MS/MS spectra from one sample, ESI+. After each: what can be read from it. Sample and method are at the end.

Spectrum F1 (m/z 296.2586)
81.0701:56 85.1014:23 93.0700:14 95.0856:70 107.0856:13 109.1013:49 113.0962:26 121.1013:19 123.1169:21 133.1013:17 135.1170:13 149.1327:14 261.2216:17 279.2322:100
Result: Composition C18H34NO2+; not identified further. tR 614 s.
Assigned peaks: 279.2322 = C18H31O2+ (loss of NH3); 261.2216 = C18H29O+ (loss of H2O + NH3); 149.1327 = C11H17+; 135.1170 = C10H15+; 133.1013 = C10H13+; 123.1169 = C9H15+; 121.1013 = C9H13+; 113.0962 = C7H13O+; 109.1013 = C8H13+; 107.0856 = C8H11+; 95.0856 = C7H11+; 93.0700 = C7H9+; 85.1014 = C6H13+; 81.0701 = C6H9+

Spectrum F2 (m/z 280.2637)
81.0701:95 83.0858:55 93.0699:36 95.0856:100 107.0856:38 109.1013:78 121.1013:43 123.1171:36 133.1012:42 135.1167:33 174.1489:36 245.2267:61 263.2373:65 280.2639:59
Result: Composition C18H34NO+; not identified further. tR 606 s.
Assigned peaks: 280.2639 = precursor; 263.2373 = C18H31O+ (loss of NH3); 245.2267 = C18H29+ (loss of H2O + NH3); 135.1167 = C10H15+; 133.1012 = C10H13+; 123.1171 = C9H15+; 121.1013 = C9H13+; 109.1013 = C8H13+; 107.0856 = C8H11+; 95.0856 = C7H11+; 93.0699 = C7H9+; 83.0858 = C6H11+; 81.0701 = C6H9+

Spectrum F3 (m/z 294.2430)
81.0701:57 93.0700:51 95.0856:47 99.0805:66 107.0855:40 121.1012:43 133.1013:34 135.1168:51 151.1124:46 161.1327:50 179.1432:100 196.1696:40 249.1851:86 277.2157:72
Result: Composition C18H32NO2+; not identified further. tR 600 s.
Assigned peaks: 277.2157 = C18H29O2+ (loss of NH3); 249.1851 = C16H25O2+ (loss of C2H7N); 196.1696 = C12H22NO+ (loss of C6H10O); 179.1432 = C12H19O+; 161.1327 = C12H17+; 151.1124 = C10H15O+; 135.1168 = C10H15+; 133.1013 = C10H13+; 121.1012 = C9H13+; 107.0855 = C8H11+; 99.0805 = C6H11O+; 95.0856 = C7H11+; 93.0700 = C7H9+; 81.0701 = C6H9+

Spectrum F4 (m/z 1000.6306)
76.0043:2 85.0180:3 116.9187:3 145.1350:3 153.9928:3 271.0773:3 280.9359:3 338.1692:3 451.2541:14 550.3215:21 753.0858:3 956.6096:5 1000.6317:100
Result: No annotation. tR 611 s.

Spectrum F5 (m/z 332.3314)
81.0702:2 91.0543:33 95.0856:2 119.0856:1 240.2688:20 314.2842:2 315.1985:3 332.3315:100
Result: [M]+ of C23H42N: Benzyl-dimethyl-tetradecylammonium, CCCCCCCCCCCCCC[N+](C)(C)Cc1ccccc1, or an isomer much like it. tR 612 s.
Candidates for C23H42N [M]+, with the chance of each: Benzyl-dimethyl-tetradecylammonium, CCCCCCCCCCCCCC[N+](C)(C)Cc1ccccc1 (0.94); something else (0.06)
Assigned peaks: 332.3315 = precursor; 240.2688 = C16H34N+ (loss of C7H8); 119.0856 = C9H11+; 95.0856 = C7H11+; 91.0543 = C7H7+; 81.0702 = C6H9+

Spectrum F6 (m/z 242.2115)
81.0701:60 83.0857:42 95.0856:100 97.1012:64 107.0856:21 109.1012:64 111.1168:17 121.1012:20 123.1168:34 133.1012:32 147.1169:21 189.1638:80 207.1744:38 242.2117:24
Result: Composition C14H28NO2+; not identified further. tR 591 s.
Assigned peaks: 242.2117 = precursor; 207.1744 = C14H23O+ (loss of H2O + NH3); 189.1638 = C14H21+ (loss of 2 H2O + NH3); 147.1169 = C11H15+ (loss of C3H13NO2); 133.1012 = C10H13+; 123.1168 = C9H15+; 121.1012 = C9H13+; 111.1168 = C8H15+; 109.1012 = C8H13+; 107.0856 = C8H11+; 97.1012 = C7H13+; 95.0856 = C7H11+; 83.0857 = C6H11+; 81.0701 = C6H9+

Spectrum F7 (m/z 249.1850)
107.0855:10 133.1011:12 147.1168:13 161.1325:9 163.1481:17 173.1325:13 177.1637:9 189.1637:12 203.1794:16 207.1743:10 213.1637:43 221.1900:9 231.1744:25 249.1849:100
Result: Composition C16H25O2+; not identified further. tR 599 s.
Assigned peaks: 249.1849 = precursor; 231.1744 = C16H23O+ (loss of H2O); 221.1900 = C15H25O+ (loss of CO); 213.1637 = C16H21+ (loss of 2 H2O); 207.1743 = C14H23O+ (loss of C2H2O); 203.1794 = C15H23+ (loss of CH2O2); 189.1637 = C14H21+ (loss of C2H4O2); 177.1637 = C13H21+ (loss of C3H4O2); 173.1325 = C13H17+ (loss of C3H8O2); 163.1481 = C12H19+ (loss of C4H6O2); 161.1325 = C12H17+ (loss of C4H8O2); 147.1168 = C11H15+; 133.1011 = C10H13+; 107.0855 = C8H11+

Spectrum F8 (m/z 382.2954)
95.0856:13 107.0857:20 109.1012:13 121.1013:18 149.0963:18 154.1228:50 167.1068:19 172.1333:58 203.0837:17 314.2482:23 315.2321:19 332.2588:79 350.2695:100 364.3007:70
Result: Composition C22H40NO4+; not identified further. tR 603 s.
Assigned peaks: 350.2695 = C21H36NO3+ (loss of CH4O); 332.2588 = C21H34NO2+ (loss of CH6O2); 315.2321 = C21H31O2+ (loss of CH9NO2); 314.2482 = C21H32NO+ (loss of CH8O3); 172.1333 = C9H18NO2+; 167.1068 = C10H15O2+; 154.1228 = C9H16NO+; 149.0963 = C10H13O+; 121.1013 = C9H13+; 109.1012 = C8H13+; 107.0857 = C8H11+; 95.0856 = C7H11+

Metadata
Source given for the study: environmental samples
Mass spectrometer: Q Exactive
Study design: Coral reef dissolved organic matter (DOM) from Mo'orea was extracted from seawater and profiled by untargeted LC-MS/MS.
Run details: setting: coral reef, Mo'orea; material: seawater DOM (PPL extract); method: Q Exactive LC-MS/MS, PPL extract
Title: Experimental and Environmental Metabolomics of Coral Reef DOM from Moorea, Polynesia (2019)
